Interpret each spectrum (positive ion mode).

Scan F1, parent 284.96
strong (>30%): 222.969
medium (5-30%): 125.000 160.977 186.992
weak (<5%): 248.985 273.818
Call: Neutral formula C6H12Cl3O4P ([M+H]+); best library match Tris(2-chloroethyl) phosphate, SMILES O=P(OCCCl)(OCCCl)OCCCl. (Organic acids and derivatives > Organic phosphoric acids and derivatives). RT 6 s.
Assigned peaks: 248.985 = C6H12Cl2O4P+ (HCl lost)

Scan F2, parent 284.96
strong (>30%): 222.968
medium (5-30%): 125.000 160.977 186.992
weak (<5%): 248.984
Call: C6H12Cl3O4P, seen as [M+H]+. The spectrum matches Tris(2-chloroethyl) phosphate, O=P(OCCCl)(OCCCl)OCCCl (MSI level 2). RT 47 s.
Assigned peaks: 248.984 = C6H12Cl2O4P+ (HCl lost)

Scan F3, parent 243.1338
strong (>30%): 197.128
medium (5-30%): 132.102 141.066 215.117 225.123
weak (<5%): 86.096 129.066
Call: C11H18N2O4, seen as [M+H]+. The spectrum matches PyroglutamylIsoleucine, C1(=O)CCC(C(=O)NC(C(=O)O)C(C)CC)N1 (MSI level 2). A positional isomer or stereoisomer could give the same spectrum. RT 346 s.
Assigned peaks: 225.123 = C11H17N2O3+ (H2O lost); 197.128 = C10H17N2O2+ (CH2O2 lost); 141.066 = C6H9N2O2+ (C5H10O2 lost); 132.102 = C6H14NO2+ (C5H5NO2 lost); 129.066 = C5H9N2O2+ (C6H10O2 lost); 86.096 = C5H12N+ (C6H7NO4 lost)

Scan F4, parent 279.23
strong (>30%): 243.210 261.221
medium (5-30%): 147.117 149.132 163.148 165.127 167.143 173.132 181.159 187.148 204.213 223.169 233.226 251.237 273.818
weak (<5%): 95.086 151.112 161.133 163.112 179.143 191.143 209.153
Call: C18H30O2, [M+H]+: FA 18:3 or an isomer (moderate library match). RT 1145 s.
Assigned peaks: 261.221 = C18H29O+ (H2O lost); 243.210 = C18H27+ (2 H2O lost); 223.169 = C14H23O2+ (C4H8 lost); 209.153 = C13H21O2+ (C5H10 lost); 191.143 = C13H19O+ (C5H12O lost); 179.143 = C12H19O+ (C6H12O lost); 165.127 = C11H17O+ (C7H14O lost); 163.148 = C12H19+ (C6H12O2 lost); 163.112 = C11H15O+ (C7H16O lost); 161.133 = C12H17+ (C6H14O2 lost); 151.112 = C10H15O+ (C8H16O lost); 149.132 = C11H17+ (C7H14O2 lost); 147.117 = C11H15+ (C7H16O2 lost); 95.086 = C7H11+ (C11H20O2 lost)

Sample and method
Source given for the study: Bacteria
Mass spectrometer: LTQ Orbitrap
Preparation in this study: Strains fermented 1 week in ISP-2 with sea salt and HP-20 resin at 25 C; cells and resin extracted twice with ethyl acetate; LTQ Orbitrap, positive mode, processed in MZmine.
Strain: isolate KP088
Material: fermentation extract (cells and resin, ethyl acetate)
Medium: ISP-2 broth with sea salt
Method: LTQ Orbitrap positive mode
Project: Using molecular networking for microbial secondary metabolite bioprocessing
